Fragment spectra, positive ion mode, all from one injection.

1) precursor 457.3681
69.0700	56	C5H9+
71.0492	34
81.0699	49	C6H9+
93.0699	31	C7H9+
95.0856	43	C7H11+
107.0855	41	C8H11+
109.1012	56	C8H13+
121.1012	42
123.1169	67	C9H15+
125.0961	32	C8H13O+
127.1118	100	C8H15O+
147.1168	33	C11H15+
155.1067	62
159.1168	35	C12H15+
Annotation: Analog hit: Panaxatriol | CC1(C)CCCC(C)(C2CCC3(C)C2C(O)CC2C4(C)CCC(O)C(C)(C)C4C(O)CC23C)O1 | [M+H-H2O]+ | delta -2.0157 | -H2. That gives C30H49O3+. Treat the relationship as a lead only. Retention 400 s.

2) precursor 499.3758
347.2555	33	C20H36NaO3+
348.2589	4
481.3658	1
499.3758	100	precursor
Annotation: Likely formula C30H52O4 ([M+Na]+, ion C30H52NaO4+). Class: Prenol lipids. Retention 459 s.

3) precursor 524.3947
57.0702	25	C4H9+
71.0856	64	C5H11+
85.1012	27	C6H13+
87.0441	25	C4H7O2+
89.0597	88
107.0855	32	C8H11+
121.0647	28	C8H9O+
125.0961	91	C8H13O+
127.1117	28	C8H15O+
133.0860	53
143.1067	100	C8H15O2+
453.3357	30	C30H45O3+ loss of H9NO3
471.3474	42	C30H47O4+ loss of 2 H2O + NH3
489.3583	30	C30H49O5+ loss of H2O + NH3
Annotation: Ion formula C30H54NO6+; adduct and structure open. Retention 412 s.

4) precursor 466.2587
109.0992	8
120.0423	8
148.0370	17
158.0578	14
175.1120	11	C12H15O+
227.1434	10	C16H19O+
270.2792	15
283.2058	8	C20H27O+
412.2272	15	C28H30NO2+ loss of 3 H2O
430.2377	64	C28H32NO3+ loss of 2 H2O
431.2413	12
448.2484	100	C28H34NO4+ loss of H2O
449.2513	18
466.2599	18	precursor
Annotation: Ion formula C28H36NO5+; adduct and structure open. Retention 405 s.

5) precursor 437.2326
69.0700	30	C5H9+
81.0699	18	C6H9+
95.0855	21	C7H11+
109.1013	17	C8H13+
139.0391	26	C7H7O3+
163.0391	39	C9H7O3+
250.2528	31
255.1747	15	C18H23O+
305.1535	23	C21H21O2+
307.1330	100	C20H19O3+
311.1280	20	C19H19O4+
347.1642	43	C23H23O3+ loss of C4H10O2
419.2201	31
437.2328	79	precursor
Annotation: Tentative composition C27H33O5+. This ion alone may not settle the call. Retention 440 s.

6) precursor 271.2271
57.0702	53	C4H9+
69.0700	44	C5H9+
71.0492	22	C4H7O+
81.0700	39	C6H9+
83.0856	41	C6H11+
85.0648	68	C5H9O+
95.0856	45	C7H11+
97.1013	36	C7H13+
109.1013	29	C8H13+
111.1169	23	C8H15+
123.1169	23	C9H15+
135.1169	23	C10H15+
217.1952	29
271.2272	100	precursor
Annotation: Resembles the [M+H]+ spectrum of FA 16:1 (m/z 255.2319); the precursor differs by +O. So [M+H]+ of C16H30O3. The scaffold is a hypothesis. Retention 391 s.

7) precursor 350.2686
60.0447	37	C2H6NO+
81.0699	62	C6H9+
95.0855	33	C7H11+
109.1012	26	C8H13+
112.0757	31	C6H10NO+
123.1168	20	C9H15+
130.0864	24	C6H12NO2+
165.1638	30	C12H21+
171.1167	24	C13H15+
172.0968	100	C8H14NO3+
185.1325	21	C14H17+
186.1126	27	C9H16NO3+
255.2107	62	C19H27+ loss of C2H9NO3
273.2211	62	C19H29O+ loss of C2H7NO2
Annotation: Ion formula C21H36NO3+; adduct and structure open. Retention 401 s.

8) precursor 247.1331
93.0699	10	C7H9+
97.0649	22	C6H9O+
125.0234	36	C6H5O3+
149.0962	4	C10H13O+ loss of C5H6O2
159.1168	12	C12H15+ loss of C3H4O3
169.1012	10	C13H13+ loss of C2H6O3
173.0961	4	C12H13O+ loss of C3H6O2
177.0547	4	C10H9O3+ loss of C5H10
187.1119	9	C13H15O+ loss of C2H4O2
191.0704	14	C11H11O3+ loss of C4H8
197.0963	6	C14H13O+ loss of CH6O2
215.1068	14	C14H15O2+ loss of CH4O
219.1380	8	C14H19O2+ loss of CO
247.1328	100	precursor
Annotation: Ion formula C15H19O3+; adduct and structure open. Retention 371 s.

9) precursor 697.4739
60.0447	11	C2H6NO+
72.0808	4	C4H10N+
100.1121	100	C6H14N+
196.2061	7	C13H26N+
199.1805	7	C11H23N2O+
206.1023	5	C8H16NO5+
227.1754	12	C12H23N2O2+
333.2019	6	C15H29N2O6+
393.3110	5	C23H41N2O3+
432.2703	11	C20H38N3O7+
443.3114	27	C23H43N2O6+
598.4061	6	C31H56N3O8+ loss of C5H9NO
669.4796	7	C35H65N4O8+ loss of CO
697.4711	10	precursor
Annotation: Ion formula C36H65N4O9+; adduct and structure open. This ion alone may not settle the call. Retention 480 s.

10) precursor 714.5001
60.0447	10	C2H6NO+
100.1121	100	C6H14N+
196.2060	7	C13H26N+
199.1805	8	C11H23N2O+
206.1023	5	C8H16NO5+
227.1755	11	C12H23N2O2+
333.2020	7	C15H29N2O6+
393.3111	6	C23H41N2O3+
432.2702	17	C20H38N3O7+
443.3114	30	C23H43N2O6+
598.4063	7	C31H56N3O8+
669.4799	7	C35H65N4O8+ loss of CH3NO
697.4738	20	C36H65N4O9+ loss of NH3
698.4763	6
Annotation: Likely formula C36H64N4O9 ([M+NH4]+, ion C36H68N5O9+). Class: Peptidomimetics. Retention 481 s.

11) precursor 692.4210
60.0447	10	C2H6NO+
89.0597	7
100.1121	100	C6H14N+
199.1805	7	C11H23N2O+
206.1024	7	C8H16NO5+
227.1754	10	C12H23N2O2+
333.2018	9	C15H29N2O6+
421.2331	37	C22H33N2O6+
432.2702	15	C20H38N3O7+
449.2278	8	C23H33N2O7+
576.3279	10	C30H46N3O8+
647.4008	7	C34H55N4O8+ loss of CH3NO
675.3949	24	C35H55N4O9+ loss of NH3
676.3978	7
Annotation: Likely formula C35H54N4O9 ([M+NH4]+, ion C35H58N5O9+). Class: Peptidomimetics. Retention 410 s.

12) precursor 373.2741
69.0700	41	C5H9+
81.0700	44	C6H9+
95.0856	46	C7H11+
99.0805	100	C6H11O+
131.0856	39	C10H11+
157.1013	51	C12H13+
159.1169	72	C12H15+
171.1167	39	C13H15+
173.1326	89	C13H17+
211.1482	42	C16H19+
213.1638	49	C16H21+
227.1795	44	C17H23+
253.1953	39	C19H25+
355.2621	70
Annotation: Ion formula C24H37O3+; adduct and structure open. Retention 372 s.

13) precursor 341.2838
69.0700	6	C5H9+
81.0699	10	C6H9+
95.0855	8	C7H11+
107.0855	7	C8H11+
109.1012	10	C8H13+
123.1168	8	C9H15+
149.1325	6	C11H17+
175.1480	6	C13H19+
187.1481	8	C14H19+
213.1638	7	C16H21+
227.1794	8	C17H23+
297.2574	19	C22H33+ loss of C2H4O
323.2730	10	C24H35+ loss of H2O
341.2835	100	precursor
Annotation: Ion formula C24H37O+; adduct and structure open. Class: Steroids and steroid derivatives. Retention 507 s.

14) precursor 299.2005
69.0700	6	C5H9+
97.1012	5	C7H13+
109.1012	6	C8H13+
173.0961	19	C12H13O+
189.0911	10	C12H13O2+
191.1067	100	C12H15O2+
192.1101	7
197.1325	9	C15H17+
225.1275	18	C16H17O+ loss of C4H10O
227.1430	33	C16H19O+ loss of C4H8O
229.1221	6	C15H17O2+ loss of C5H10
243.1379	6	C16H19O2+ loss of C4H8
281.1901	5	C20H25O+ loss of H2O
299.2008	21	precursor
Annotation: Ion formula C20H27O2+; adduct and structure open. Retention 435 s.

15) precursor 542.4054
71.0492	13	C4H7O+
95.0856	13	C7H11+
107.0856	20	C8H11+
109.1012	16	C8H13+
121.1012	18
125.0961	57	C8H13O+
127.1118	26	C8H15O+
143.1067	100	C8H15O2+
147.1169	13	C11H15+
153.0911	14	C9H13O2+
155.1066	20	C9H15O2+
453.3362	17	C30H45O3+ loss of H11NO4
471.3476	31	C30H47O4+ loss of H9NO3
489.3573	32	C30H49O5+ loss of 2 H2O + NH3
Annotation: Likely formula C30H52O7 ([M+NH4]+, ion C30H56NO7+). Class: Prenol lipids. Retention 356 s.
Candidates for C30H52O7 [M+NH4]+, with the chance of each: Pseudodehydrothyrsiferol, C=C(CCC(O)C1(C)CCC(C(C)(C)O)O1)C1CCC2OC(C3(C)CCC(C(C)(C)O)O3)CCC2(C)O1 0.21; CC(CO)C1CCC(C)(C2CCC(C)(C3CCC(C4(C)CCC(C5(C)CCC(C(C)(C)O)O5)O4)O3)O2)O1 0.07; other 0.72

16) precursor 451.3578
69.0700	21	C5H9+
81.0699	18	C6H9+
83.0855	19	C6H11+
95.0855	30	C7H11+
99.0441	29	C5H7O2+
107.0856	32	C8H11+
109.1012	22	C8H13+
121.1012	28
123.1168	22	C9H15+
159.1170	12	C12H15+
163.1480	12	C12H19+
273.1854	15	C18H25O2+
381.2787	24	C26H37O2+ loss of C5H10
451.3581	100	precursor
Annotation: Ion formula C31H47O2+; adduct and structure open. Class: Prenol lipids. Retention 474 s.

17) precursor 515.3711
89.0597	1
124.0495	1
209.1153	1	C10H18NaO3+
278.1855	1
347.2557	1	C20H36NaO3+
361.2355	1	C20H34NaO4+
363.2504	12	C20H36NaO4+
364.2542	1
497.3592	4	C30H50NaO4+ loss of H2O
498.3631	1
515.3708	100	precursor
Annotation: Tentative composition C30H52NaO5+. Retention 400 s.
Candidates for C30H52O5 [M+Na]+, with the chance of each: Polacandrin, CC(C)(O)C1CCC(C)(C2CCC3(C)C2C(O)CC2C4(C)C(O)CC(O)C(C)(C)C4CCC23C)O1 0.12; CC(C)(O)C1CCC(C)(C2(O)CCC3(C)C2C(O)CC2C4(C)CCC(O)C(C)(C)C4CCC23C)O1 0.03; other 0.85

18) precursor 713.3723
100.1120	2	C6H14N+
394.2095	13	C21H29N3NaO3+
422.2045	3	C22H29N3NaO4+
440.2156	4	C22H31N3NaO5+
480.2830	11	C26H39N3NaO4+
509.2363	8
527.2468	11	C25H36N4NaO7+
595.3101	3	C30H44N4NaO7+
609.2885	6	C30H42N4NaO8+
613.3195	4	C30H46N4NaO8+
627.2991	8	C30H44N4NaO9+ loss of C5H10O
695.3610	35	C35H52N4NaO9+ loss of H2O
696.3640	9
713.3716	100	precursor
Annotation: Likely formula C35H54N4O10 ([M+Na]+, ion C35H54N4NaO10+). Class: Peptidomimetics. This ion alone may not settle the call. Retention 355 s.

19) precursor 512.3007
81.0700	7	C6H9+
95.0856	7	C7H11+
107.0856	7	C8H11+
109.1013	9	C8H13+
121.1012	6
125.0963	6	C8H13O+
127.1118	7	C8H15O+
203.0703	6	C12H11O3+
383.2574	9	C25H35O3+
425.2686	7	C27H37O4+ loss of C3H5NO2
452.2793	7	C28H38NO4+ loss of C2H4O2
453.2642	8	C28H37O5+ loss of C2H5NO
471.2754	8	C28H39O6+ loss of C2H3N
512.2999	100	precursor
Annotation: Tentative composition C30H42NO6+. Retention 362 s.

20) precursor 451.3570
69.0700	32	C5H9+
81.0700	17	C6H9+
83.0855	24	C6H11+
95.0856	31	C7H11+
97.1012	12	C7H13+
99.0441	14	C5H7O2+
107.0856	27	C8H11+
109.1012	25	C8H13+
121.1013	25
123.1169	24	C9H15+
219.1380	15	C14H19O2+
273.1860	13
381.2784	15	C26H37O2+ loss of C5H10
451.3585	100	precursor
Annotation: Ion formula C31H47O2+; adduct and structure open. Class: Prenol lipids. Retention 450 s.

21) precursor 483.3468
69.0700	95	C5H9+
83.0856	59	C6H11+
95.0856	32	C7H11+
123.1167	31	C9H15+
293.1900	41	C21H25O+
295.2055	100	C21H27O+
296.2113	26
297.2208	78	C21H29O+
311.2003	33	C21H27O2+
313.2158	26	C21H29O2+
341.2945	32
419.3307	74	C30H43O+ loss of CH2O2 + H2O
421.3463	60	C30H45O+ loss of CH2O3
437.3408	31	C30H45O2+ loss of CH2O2
Annotation: Ion formula C31H47O4+; adduct and structure open. Class: Steroids and steroid derivatives. Retention 386 s.

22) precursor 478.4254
69.0700	36	C5H9+
71.0492	24	C4H7O+
81.0699	100	C6H9+
95.0856	70	C7H11+
107.0856	24	C8H11+
109.1013	58	C8H13+
121.1012	24
123.1169	34	C9H15+
125.0962	43	C8H13O+
127.1118	69	C8H15O+
135.1169	26	C10H15+
137.1326	33	C10H17+
149.1326	29	C11H17+
155.1066	29	C9H15O2+
Annotation: Ion formula C30H56NO3+; adduct and structure open. Class: Prenol lipids. Retention 554 s.

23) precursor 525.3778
81.0699	26	C6H9+
95.0855	37	C7H11+
107.0856	46	C8H11+
109.1013	38	C8H13+
121.1012	37
125.0961	100	C8H13O+
127.1117	32	C8H15O+
135.1168	32	C10H15+
143.1067	53	C8H15O2+
147.1168	29	C11H15+
149.0960	27	C10H13O+
181.1222	39	C11H17O2+
453.3361	32	C30H45O3+ loss of H8O4
471.3466	42	C30H47O4+ loss of 3 H2O
Annotation: Likely formula C30H52O7 ([M+H]+, ion C30H53O7+). Class: Prenol lipids. Retention 361 s.
Candidates for C30H52O7 [M+H]+, with the chance of each: Pseudodehydrothyrsiferol, C=C(CCC(O)C1(C)CCC(C(C)(C)O)O1)C1CCC2OC(C3(C)CCC(C(C)(C)O)O3)CCC2(C)O1 0.08; CC(CO)C1CCC(C)(C2CCC(C)(C3CCC(C4(C)CCC(C5(C)CCC(C(C)(C)O)O5)O4)O3)O2)O1 0.03; other 0.89

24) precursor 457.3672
71.0492	34	C4H7O+
95.0855	30	C7H11+
107.0856	38	C8H11+
109.1012	54	C8H13+
121.1012	30
125.0961	55	C8H13O+
127.1118	100	C8H15O+
147.1168	42	C11H15+
155.1066	40	C9H15O2+
159.1169	29	C12H15+
165.1274	28	C11H17O+
201.1639	31	C15H21+
439.3569	39	C30H47O2+ loss of H2O
457.3671	64	precursor
Annotation: Ion formula C30H49O3+; adduct and structure open. Retention 376 s.

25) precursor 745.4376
60.0447	49	C2H6NO+
72.0808	16	C4H10N+
86.0964	34	C5H12N+
136.0758	15	C8H10NO+
190.1227	16	C12H16NO+
204.1384	27	C13H18NO+
206.1021	26	C8H16NO5+
437.2279	100	C22H33N2O7+
505.2908	45	C27H41N2O7+
533.2861	16	C28H41N2O8+
550.3127	21	C28H44N3O8+
578.3066	18	C29H44N3O9+
618.3742	19	C33H52N3O8+
646.3691	21	C34H52N3O9+ loss of C5H9NO
Annotation: Likely formula C39H60N4O10 ([M+H]+, ion C39H61N4O10+). Class: Peptidomimetics. Retention 436 s.

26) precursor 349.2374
83.0855	18
109.1013	11	C8H13+
121.1012	9
123.1169	6	C9H15+
159.1168	7	C12H15+
173.1325	7	C13H17+
175.1481	6	C13H19+
267.2108	7	C20H27+ loss of CH6O4
285.2213	6	C20H29O+ loss of CH2O2 + H2O
301.2162	6	C20H29O2+ loss of CH4O2
313.2162	12	C21H29O2+ loss of 2 H2O
331.2266	100	C21H31O3+ loss of H2O
332.2298	12
349.2372	9	precursor
Annotation: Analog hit: aphidicolin | CC1(CO)C(O)CCC2(C)C1CCC1CC3CC12CCC3(O)CO | [M+H-H2O]+ | delta +27.9949 | +CO. Ion formula C21H33O4+. The link is tentative. Retention 380 s.

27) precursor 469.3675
69.0700	46	C5H9+
81.0700	23	C6H9+
83.0856	35	C6H11+
95.0856	48	C7H11+
107.0856	38	C8H11+
109.1013	35	C8H13+
121.1012	33
123.1169	38	C9H15+
163.1482	20	C12H19+
173.1326	26	C13H17+
287.2008	27	C19H27O2+
451.3576	100	C31H47O2+ loss of H2O
452.3610	19
469.3665	33	precursor
Annotation: Likely formula C31H48O3 ([M+H]+, ion C31H49O3+). Retention 449 s.

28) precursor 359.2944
69.0700	20	C5H9+
73.0284	31	C3H5O2+
81.0699	26	C6H9+
95.0855	24	C7H11+
107.0855	25	C8H11+
109.1012	30	C8H13+
123.1168	18	C9H15+
149.1325	27	C11H17+
161.1325	22	C12H17+
163.1481	18	C12H19+
257.2263	72	C19H29+
297.2575	26	C22H33+ loss of C2H6O2
341.2836	100	C24H37O+ loss of H2O
359.2943	69	precursor
Annotation: Ion formula C24H39O2+; adduct and structure open. Class: Steroids and steroid derivatives. Retention 507 s.

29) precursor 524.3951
95.0856	24	C7H11+
107.0856	33	C8H11+
109.1012	30	C8H13+
121.1012	28
125.0961	100	C8H13O+
135.1169	27	C10H15+
149.0961	27	C10H13O+
161.1326	28	C12H17+
181.1224	47	C11H17O2+
347.2578	24	C22H35O3+
435.3259	23	C30H43O2+ loss of H11NO4
453.3362	67	C30H45O3+ loss of H9NO3
471.3471	71	C30H47O4+ loss of 2 H2O + NH3
489.3578	39	C30H49O5+ loss of H2O + NH3
Annotation: Ion formula C30H54NO6+; adduct and structure open. Retention 437 s.

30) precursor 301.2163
95.0856	5	C7H11+
169.1007	6	C13H13+
185.1325	7	C14H17+
189.1276	5	C13H17O+
199.1482	12	C15H19+
209.1324	5
211.1481	39	C16H19+ loss of C4H10O2
227.1431	13	C16H19O+ loss of C4H10O
229.1588	13	C16H21O+ loss of C4H8O
245.1539	6	C16H21O2+ loss of C4H8
261.0758	14
265.1951	12	C20H25+ loss of 2 H2O
283.2056	29	C20H27O+ loss of H2O
301.2159	100	precursor
Annotation: Ion formula C20H29O2+; adduct and structure open. Possibly formed in the source. Retention 418 s.

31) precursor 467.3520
69.0700	20	C5H9+
81.0700	25	C6H9+
83.0855	19	C6H11+
95.0855	27	C7H11+
107.0855	14	C8H11+
109.1012	23	C8H13+
121.1012	18
123.1168	84	C9H15+
173.1325	11	C13H17+
219.1381	11	C14H19O2+
285.1849	13	C19H25O2+
327.2316	18	C22H31O2+
449.3422	33	C31H45O2+ loss of H2O
467.3523	100	precursor
Annotation: Ion formula C31H47O3+; adduct and structure open. Retention 381 s.

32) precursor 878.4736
69.0336	6	C4H5O+
71.0856	46	C5H11+
81.0335	6	C5H5O+
85.0284	93	C4H5O2+
97.0285	8	C5H5O2+
99.0805	100	C6H11O+
109.0285	24	C6H5O2+
127.0390	49	C6H7O3+
169.0496	7	C8H9O4+
187.0603	6	C8H11O5+
211.0602	23	C10H11O5+
243.1228	18	C12H19O5+
285.1333	11	C14H21O6+
341.1955	9	C18H29O6+
Annotation: Likely formula C42H68O18 ([M+NH4]+, ion C42H72NO18+). Class: Saccharolipids. Retention 480 s.

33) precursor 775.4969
60.0447	10	C2H6NO+
100.1121	100	C6H14N+
128.1070	14	C7H14NO+
136.0758	8	C8H10NO+
156.1019	11	C8H14NO2+
199.1806	10	C11H23N2O+
204.1384	11	C13H18NO+
227.1754	14	C12H23N2O2+
273.1810	16	C13H25N2O4+
359.2328	8	C21H31N2O3+
372.2491	10	C18H34N3O5+
499.3489	12	C25H47N4O6+
527.3441	15	C26H47N4O7+
758.4679	13	C40H64N5O9+ loss of NH3
Annotation: Likely formula C40H63N5O9 ([M+NH4]+, ion C40H67N6O9+). Class: Peptidomimetics. Retention 411 s.

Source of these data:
Species: Alternaria
Acquired on: Q Exactive
Extract: ethyl acetate
Method: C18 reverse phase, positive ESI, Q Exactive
Time: 3 weeks
Material: fungal culture extract
Dataset: Chemical and Genetic Fungal Diversity
Tags: LCMS, ALTERNARIA
Repository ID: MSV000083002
